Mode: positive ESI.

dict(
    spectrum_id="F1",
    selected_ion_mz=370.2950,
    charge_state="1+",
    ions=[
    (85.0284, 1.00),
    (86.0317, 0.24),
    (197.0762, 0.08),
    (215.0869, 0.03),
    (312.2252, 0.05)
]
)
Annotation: Composition C21H40NO4+; not identified further. Eluted at 10.3 min. Energy setting: 35.
Fragment ions: 85.0284: C4H5O2+

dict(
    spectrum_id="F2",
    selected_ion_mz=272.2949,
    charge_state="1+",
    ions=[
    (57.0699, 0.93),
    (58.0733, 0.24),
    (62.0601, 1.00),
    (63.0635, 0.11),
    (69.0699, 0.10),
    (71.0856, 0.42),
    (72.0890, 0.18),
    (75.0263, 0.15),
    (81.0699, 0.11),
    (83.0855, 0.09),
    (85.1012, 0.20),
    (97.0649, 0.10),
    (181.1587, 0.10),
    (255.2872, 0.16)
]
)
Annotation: Ion C17H38NO+, likely [M+H]+ of C17H37NO; structure open. Eluted at 10.3 min. Energy setting: 35.
Fragment ions: 85.1012: C6H13+ (loss of C11H25NO) | 83.0855: C6H11+ (loss of C11H27NO) | 81.0699: C6H9+ (loss of C11H29NO) | 71.0856: C5H11+ | 69.0699: C5H9+ | 62.0601: C2H8NO+ | 57.0699: C4H9+

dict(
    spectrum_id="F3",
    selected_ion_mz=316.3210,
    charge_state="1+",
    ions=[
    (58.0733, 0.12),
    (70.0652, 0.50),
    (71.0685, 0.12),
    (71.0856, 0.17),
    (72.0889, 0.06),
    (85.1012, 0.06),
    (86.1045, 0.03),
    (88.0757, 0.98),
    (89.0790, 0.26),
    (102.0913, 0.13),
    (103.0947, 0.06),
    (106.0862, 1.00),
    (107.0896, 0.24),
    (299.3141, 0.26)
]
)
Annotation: Composition C19H42NO2+; not identified further. Eluted at 10.3 min. Energy setting: 35.
Fragment ions: 85.1012: C6H13+ | 71.0856: C5H11+

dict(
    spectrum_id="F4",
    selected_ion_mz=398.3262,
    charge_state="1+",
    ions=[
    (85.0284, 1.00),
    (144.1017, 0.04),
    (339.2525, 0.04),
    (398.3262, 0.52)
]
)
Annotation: Ion C23H44NO4+, likely [M]+ of C23H44NO4; structure open. Eluted at 10.3 min. Energy setting: 35.
Fragment ions: 398.3262: C23H44NO4+ (precursor) | 339.2525: C20H35O4+ (loss of C3H9N) | 85.0284: C4H5O2+

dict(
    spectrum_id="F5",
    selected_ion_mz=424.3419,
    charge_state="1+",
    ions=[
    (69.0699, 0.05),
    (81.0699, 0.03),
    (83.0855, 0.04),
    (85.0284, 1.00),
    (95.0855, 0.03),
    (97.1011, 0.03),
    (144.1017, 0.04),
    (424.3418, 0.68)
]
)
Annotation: Composition C25H46NO4+; not identified further. Eluted at 10.3 min. Energy setting: 35.
Fragment ions: 424.3418: C25H46NO4+ (precursor) | 144.1017: C7H14NO2+ | 85.0284: C4H5O2+ | 69.0699: C5H9+

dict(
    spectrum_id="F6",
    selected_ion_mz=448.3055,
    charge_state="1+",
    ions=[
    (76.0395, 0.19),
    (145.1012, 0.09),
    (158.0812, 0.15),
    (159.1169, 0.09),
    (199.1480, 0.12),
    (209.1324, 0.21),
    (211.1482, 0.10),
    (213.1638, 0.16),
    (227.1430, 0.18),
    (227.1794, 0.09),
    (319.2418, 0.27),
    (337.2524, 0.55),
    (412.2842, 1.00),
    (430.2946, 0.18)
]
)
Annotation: [M+H-H2O]+, C26H43NO6, C1C(O)CCC2(C)C1CC(O)C1C2CC(O)C2(C)C(C(C)CCC(O)=NCC(=O)O)CCC12, glycocholic acid [level 2] Stereochemistry is not determined. Eluted at 10.5 min. Energy setting: 35.
Fragment ions: 430.2946: C26H40NO4+ (loss of H2O) | 412.2842: C26H38NO3+ (loss of 2 H2O) | 337.2524: C24H33O+ (loss of C2H9NO4) | 319.2418: C24H31+ (loss of C2H11NO5) | 227.1794: C17H23+ | 227.1430: C16H19O+ | 213.1638: C16H21+ | 211.1482: C16H19+ | 209.1324: C16H17+ | 199.1480: C15H19+ | 159.1169: C12H15+ | 158.0812: C7H12NO3+ from *C(C)CCC(O)=NCC(=O)O | 145.1012: C11H13+ | 76.0395: C2H6NO2+

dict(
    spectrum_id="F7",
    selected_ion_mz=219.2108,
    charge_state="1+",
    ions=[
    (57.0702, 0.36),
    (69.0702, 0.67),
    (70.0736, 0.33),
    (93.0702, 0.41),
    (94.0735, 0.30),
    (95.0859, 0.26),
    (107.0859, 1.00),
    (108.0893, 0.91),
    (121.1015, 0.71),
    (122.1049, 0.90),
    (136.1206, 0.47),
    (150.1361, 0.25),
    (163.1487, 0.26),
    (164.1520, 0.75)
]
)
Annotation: Composition C16H27+; not identified further. Eluted at 10.5 min. Energy setting: 35.
Fragment ions: 163.1487: C12H19+ (loss of C4H8) | 121.1015: C9H13+ (loss of C7H14) | 107.0859: C8H11+ (loss of C8H16) | 95.0859: C7H11+ (loss of C9H16) | 93.0702: C7H9+ (loss of C9H18) | 69.0702: C5H9+ (loss of C11H18) | 57.0702: C4H9+ (loss of C12H18)

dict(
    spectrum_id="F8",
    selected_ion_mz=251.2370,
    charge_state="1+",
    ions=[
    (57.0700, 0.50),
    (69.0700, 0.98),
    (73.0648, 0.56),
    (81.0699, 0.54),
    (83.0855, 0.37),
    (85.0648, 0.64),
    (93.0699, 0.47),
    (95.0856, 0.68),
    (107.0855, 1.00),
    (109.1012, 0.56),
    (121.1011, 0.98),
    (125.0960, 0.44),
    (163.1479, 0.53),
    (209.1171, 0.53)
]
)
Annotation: Composition C17H31O+; not identified further. Eluted at 10.5 min. Energy setting: 35.
Fragment ions: 163.1479: C12H19+ (loss of C5H12O) | 125.0960: C8H13O+ (loss of C9H18) | 121.1011: C9H13+ (loss of C8H18O) | 109.1012: C8H13+ (loss of C9H18O) | 107.0855: C8H11+ (loss of C9H20O) | 95.0856: C7H11+ (loss of C10H20O) | 93.0699: C7H9+ (loss of C10H22O) | 85.0648: C5H9O+ (loss of C12H22) | 83.0855: C6H11+ (loss of C11H20O) | 81.0699: C6H9+ (loss of C11H22O) | 73.0648: C4H9O+ (loss of C13H22) | 69.0700: C5H9+ (loss of C12H22O) | 57.0700: C4H9+ (loss of C13H22O)

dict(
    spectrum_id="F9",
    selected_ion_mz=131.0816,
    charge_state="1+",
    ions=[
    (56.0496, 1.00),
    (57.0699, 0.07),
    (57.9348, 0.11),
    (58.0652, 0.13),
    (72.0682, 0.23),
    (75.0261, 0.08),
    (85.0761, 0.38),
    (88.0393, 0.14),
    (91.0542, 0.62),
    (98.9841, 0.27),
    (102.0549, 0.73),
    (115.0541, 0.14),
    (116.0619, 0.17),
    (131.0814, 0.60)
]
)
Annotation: Ion C5H11N2O2+, likely [M+H]+ of C5H10N2O2; structure open. Eluted at 10.5 min. Energy setting: 35.
Fragment ions: 131.0814: C5H11N2O2+ (precursor) | 102.0549: C4H8NO2+ (loss of CH3N) | 88.0393: C3H6NO2+ (loss of C2H5N) | 85.0761: C4H9N2+ (loss of CH2O2) | 58.0652: C3H8N+ (loss of C2H3NO2) | 57.0699: C4H9+ (loss of CH2N2O2) | 56.0496: C3H6N+ (loss of C2H5NO2)
Possible structures for C5H10N2O2 [M+H]+ (probability): 2-imidazolidin-1-ylacetic acid, O=C(O)CN1CCNC1 0.33 | piperazine-2-carboxylic acid, O=C(O)C1CNCCN1 0.07 | something else 0.60

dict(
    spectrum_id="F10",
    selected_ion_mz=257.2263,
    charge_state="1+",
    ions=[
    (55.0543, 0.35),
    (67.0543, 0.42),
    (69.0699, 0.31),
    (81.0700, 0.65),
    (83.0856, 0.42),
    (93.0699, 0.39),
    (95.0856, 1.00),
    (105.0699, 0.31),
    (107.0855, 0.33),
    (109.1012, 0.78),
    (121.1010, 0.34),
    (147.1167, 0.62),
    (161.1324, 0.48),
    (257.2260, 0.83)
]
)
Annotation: Composition C19H29+; not identified further. Eluted at 10.6 min. Energy setting: 35.
Fragment ions: 257.2260: C19H29+ (precursor) | 161.1324: C12H17+ (loss of C7H12) | 147.1167: C11H15+ (loss of C8H14) | 121.1010: C9H13+ (loss of C10H16) | 109.1012: C8H13+ (loss of C11H16) | 107.0855: C8H11+ (loss of C11H18) | 105.0699: C8H9+ (loss of C11H20) | 95.0856: C7H11+ (loss of C12H18) | 93.0699: C7H9+ (loss of C12H20) | 83.0856: C6H11+ (loss of C13H18) | 81.0700: C6H9+ (loss of C13H20) | 69.0699: C5H9+ (loss of C14H20) | 67.0543: C5H7+ (loss of C14H22) | 55.0543: C4H7+
Possible structures (probability): Androstane-3,17-diol, CC12CCC3C(CCC4CC(O)CCC43C)C1CCC2O as [M+H-2H2O]+ 0.16 | CC12CCCC1C1CC=C3CC(O)CCC3(C)C1CC2 as [M+H-H2O]+ 0.09 | CC12CCCC=C1CCC1C2CCC2(C)C(O)CCC12 as [M+H-H2O]+ 0.09 | something else 0.66

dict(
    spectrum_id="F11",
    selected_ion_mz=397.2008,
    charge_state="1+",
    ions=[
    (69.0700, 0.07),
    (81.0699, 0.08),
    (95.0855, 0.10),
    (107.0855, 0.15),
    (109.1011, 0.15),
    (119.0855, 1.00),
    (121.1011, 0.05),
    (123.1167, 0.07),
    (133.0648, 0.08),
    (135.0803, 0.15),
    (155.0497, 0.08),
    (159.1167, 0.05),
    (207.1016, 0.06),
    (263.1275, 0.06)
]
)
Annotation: Composition C24H29O5+; not identified further. Eluted at 10.6 min. Energy setting: 35.
Fragment ions: 263.1275: C15H19O4+ (loss of C9H10O) | 207.1016: C12H15O3+ (loss of C12H14O2) | 159.1167: C12H15+ | 155.0497: C11H7O+ | 135.0803: C9H11O+ | 133.0648: C9H9O+ | 123.1167: C9H15+ | 121.1011: C9H13+ | 119.0855: C9H11+ | 109.1011: C8H13+ | 107.0855: C8H11+ | 95.0855: C7H11+ | 81.0699: C6H9+ | 69.0700: C5H9+

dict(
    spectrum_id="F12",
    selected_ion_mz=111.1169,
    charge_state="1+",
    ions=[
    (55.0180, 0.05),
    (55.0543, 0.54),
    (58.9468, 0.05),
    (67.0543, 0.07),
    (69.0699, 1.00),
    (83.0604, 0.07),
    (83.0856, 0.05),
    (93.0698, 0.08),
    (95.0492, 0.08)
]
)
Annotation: Composition C8H15+; not identified further. Eluted at 10.7 min. Energy setting: 35.
Fragment ions: 83.0856: C6H11+ (loss of C2H4) | 69.0699: C5H9+ (loss of C3H6) | 67.0543: C5H7+ (loss of C3H8) | 55.0543: C4H7+ (loss of C4H8)

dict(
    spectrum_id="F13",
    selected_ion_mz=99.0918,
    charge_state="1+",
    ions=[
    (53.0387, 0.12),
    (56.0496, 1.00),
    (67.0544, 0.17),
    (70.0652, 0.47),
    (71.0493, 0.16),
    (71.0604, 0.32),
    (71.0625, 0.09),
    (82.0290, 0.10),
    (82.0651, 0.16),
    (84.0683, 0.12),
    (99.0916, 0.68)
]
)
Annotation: Composition C5H11N2+; not identified further. Eluted at 10.7 min. Energy setting: 35.
Fragment ions: 99.0916: C5H11N2+ (precursor) | 82.0651: C5H8N+ (loss of NH3) | 71.0604: C3H7N2+ (loss of C2H4) | 70.0652: C4H8N+ (loss of CH3N) | 56.0496: C3H6N+ (loss of C2H5N) | 53.0387: C4H5+ (loss of CH6N2)

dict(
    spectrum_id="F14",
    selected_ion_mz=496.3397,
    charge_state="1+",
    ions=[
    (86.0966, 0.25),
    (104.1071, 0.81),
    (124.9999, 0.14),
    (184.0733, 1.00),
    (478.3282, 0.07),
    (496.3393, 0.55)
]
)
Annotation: LPC 16:0, C24H50NO7P, [M+H]+; lysophosphatidylcholine by its class-specific fragments. Eluted at 10.8 min. Energy setting: 35.
Fragment ions: 496.3393: C24H51NO7P+ (precursor) | 478.3282: C24H49NO6P+ (loss of H2O) | 184.0733: C5H15NO4P+ | 124.9999: C2H6O4P+ | 104.1071: C5H14NO+ | 86.0966: C5H12N+

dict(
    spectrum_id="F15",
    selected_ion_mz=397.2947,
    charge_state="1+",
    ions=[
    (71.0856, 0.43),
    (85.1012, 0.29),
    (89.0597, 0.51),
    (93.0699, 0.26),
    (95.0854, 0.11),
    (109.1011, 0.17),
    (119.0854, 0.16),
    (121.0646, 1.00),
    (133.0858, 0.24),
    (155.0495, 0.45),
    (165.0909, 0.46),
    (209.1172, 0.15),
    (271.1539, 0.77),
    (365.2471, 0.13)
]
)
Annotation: Ion C23H41O5+, likely [M+H]+ of C23H40O5; structure open. Eluted at 10.8 min. Energy setting: 35.
Fragment ions: 271.1539: C14H23O5+ (loss of C9H18) | 209.1172: C12H17O3+ (loss of C11H24O2) | 165.0909: C10H13O2+ | 155.0495: C11H7O+ | 121.0646: C8H9O+ | 119.0854: C9H11+ | 109.1011: C8H13+ | 95.0854: C7H11+ | 93.0699: C7H9+ | 85.1012: C6H13+ | 71.0856: C5H11+
Possible structures for C23H40O5 [M+H]+ (probability): nonoxynol 4, CCCCCCCCCc1ccc(OCCOCCOCCOCCO)cc1 0.29 | CCCCCCC(C)(C)c1ccc(OCCOCCOCCOCCO)cc1 0.12 | something else 0.59

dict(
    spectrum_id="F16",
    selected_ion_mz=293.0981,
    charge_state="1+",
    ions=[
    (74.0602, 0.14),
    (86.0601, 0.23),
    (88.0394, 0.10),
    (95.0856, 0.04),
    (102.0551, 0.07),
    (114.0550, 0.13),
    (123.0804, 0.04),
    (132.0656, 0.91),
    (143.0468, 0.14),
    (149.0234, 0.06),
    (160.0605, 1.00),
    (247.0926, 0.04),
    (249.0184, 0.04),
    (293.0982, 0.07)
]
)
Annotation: Neutral formula C10H16N2O8 ([M+H]+); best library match EDTA, SMILES OC(=O)CN(CCN(CC(=O)O)CC(=O)O)CC(=O)O. Eluted at 10.8 min. Energy setting: 35.
Fragment ions: 293.0982: C10H17N2O8+ (precursor) | 247.0926: C9H15N2O6+ (loss of CH2O2) | 160.0605: C6H10NO4+ from *CCN(CC(=O)O)CC(=O)O | 132.0656: C5H10NO3+ (loss of C5H7NO5) | 114.0550: C5H8NO2+ (loss of C5H9NO6) | 102.0551: C4H8NO2+ (loss of C6H9NO6) | 88.0394: C3H6NO2+ | 86.0601: C4H8NO+ | 74.0602: C3H8NO+

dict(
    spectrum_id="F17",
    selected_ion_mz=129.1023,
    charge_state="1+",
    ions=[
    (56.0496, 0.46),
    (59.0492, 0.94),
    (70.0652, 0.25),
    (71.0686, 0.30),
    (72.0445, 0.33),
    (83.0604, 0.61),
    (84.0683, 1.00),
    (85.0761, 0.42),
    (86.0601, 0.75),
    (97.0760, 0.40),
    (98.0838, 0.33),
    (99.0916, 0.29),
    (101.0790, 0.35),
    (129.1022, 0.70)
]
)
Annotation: Composition C6H13N2O+; not identified further. Eluted at 10.8 min. Energy setting: 35.
Fragment ions: 129.1022: C6H13N2O+ (precursor) | 99.0916: C5H11N2+ (loss of CH2O) | 97.0760: C5H9N2+ (loss of CH4O) | 86.0601: C4H8NO+ (loss of C2H5N) | 85.0761: C4H9N2+ (loss of C2H4O) | 83.0604: C4H7N2+ (loss of C2H6O) | 72.0445: C3H6NO+ (loss of C3H7N) | 70.0652: C4H8N+ (loss of C2H5NO) | 59.0492: C3H7O+ (loss of C3H6N2) | 56.0496: C3H6N+ (loss of C3H7NO)
Possible structures for C6H12N2O [M+H]+ (probability): 1-(methoxymethyl)-3-methyl-2H-imidazole, COCN1C=CN(C)C1 0.13 | 3-oxa-1,5-diazabicyclo[3.2.2]nonane, C1CN2CCN1COC2 0.06 | something else 0.81

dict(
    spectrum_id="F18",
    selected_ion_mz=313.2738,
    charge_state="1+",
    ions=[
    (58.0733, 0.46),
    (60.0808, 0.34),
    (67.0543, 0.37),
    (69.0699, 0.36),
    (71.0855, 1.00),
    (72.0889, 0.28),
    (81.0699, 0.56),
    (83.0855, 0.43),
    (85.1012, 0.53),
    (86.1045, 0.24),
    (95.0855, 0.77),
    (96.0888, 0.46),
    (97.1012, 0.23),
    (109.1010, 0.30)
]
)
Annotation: Composition C19H37O3+; not identified further. Eluted at 11.0 min. Energy setting: 35.
Fragment ions: 109.1010: C8H13+ | 97.1012: C7H13+ | 95.0855: C7H11+ | 85.1012: C6H13+ | 83.0855: C6H11+ | 81.0699: C6H9+ | 71.0855: C5H11+ | 69.0699: C5H9+ | 67.0543: C5H7+

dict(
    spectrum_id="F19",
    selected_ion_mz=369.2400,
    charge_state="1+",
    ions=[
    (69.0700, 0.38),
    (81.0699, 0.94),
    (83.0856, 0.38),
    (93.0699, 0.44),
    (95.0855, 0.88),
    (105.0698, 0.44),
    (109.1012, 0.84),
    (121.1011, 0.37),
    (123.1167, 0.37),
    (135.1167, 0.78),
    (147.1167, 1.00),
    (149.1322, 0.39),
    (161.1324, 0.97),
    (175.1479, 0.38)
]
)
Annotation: Ion C22H34NaO3+, likely [M+Na]+ of C22H34O3; structure open. Eluted at 11.1 min. Energy setting: 35.
Fragment ions: 175.1479: C13H19+ (loss of C9H15NaO3) | 161.1324: C12H17+ | 149.1322: C11H17+ | 147.1167: C11H15+ | 135.1167: C10H15+ | 123.1167: C9H15+ | 121.1011: C9H13+ | 109.1012: C8H13+ | 105.0698: C8H9+ | 95.0855: C7H11+ | 93.0699: C7H9+ | 83.0856: C6H11+ | 81.0699: C6H9+ | 69.0700: C5H9+
Possible structures for C22H34O3 [M+Na]+ (probability): 3Beta-Hydroxy-23,24-Bisnorchol-5-Enic Acid, CC(C(=O)O)C1CCC2C3CC=C4CC(O)CCC4(C)C3CCC12C 0.11 | Androstanolone propionate, CCC(=O)OC1CCC2C3CCC4CC(=O)CCC4(C)C3CCC12C 0.07 | COC(=O)CC1CCC2C3CC=C4CC(O)CCC4(C)C3CCC12C 0.05 | something else 0.77

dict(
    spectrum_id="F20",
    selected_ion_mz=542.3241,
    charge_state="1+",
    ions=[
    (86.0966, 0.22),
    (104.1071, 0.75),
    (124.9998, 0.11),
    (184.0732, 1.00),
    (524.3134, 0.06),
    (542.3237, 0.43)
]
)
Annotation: [M+H]+ of LPC 20:5, C28H48NO7P (rule-based lipid annotation). The chain is known only by its carbons and double bonds. Eluted at 11.1 min. Energy setting: 35.
Fragment ions: 542.3237: C28H49NO7P+ (precursor) | 524.3134: C28H47NO6P+ (loss of H2O) | 184.0732: C5H15NO4P+ | 124.9998: C2H6O4P+ | 104.1071: C5H14NO+ | 86.0966: C5H12N+

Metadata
Instrument: Thermo Orbitrap ID-X tribrid
Run type: pooled QC
This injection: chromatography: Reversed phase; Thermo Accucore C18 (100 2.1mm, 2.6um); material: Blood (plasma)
Data set: Metabolomics of COVID patients
Repository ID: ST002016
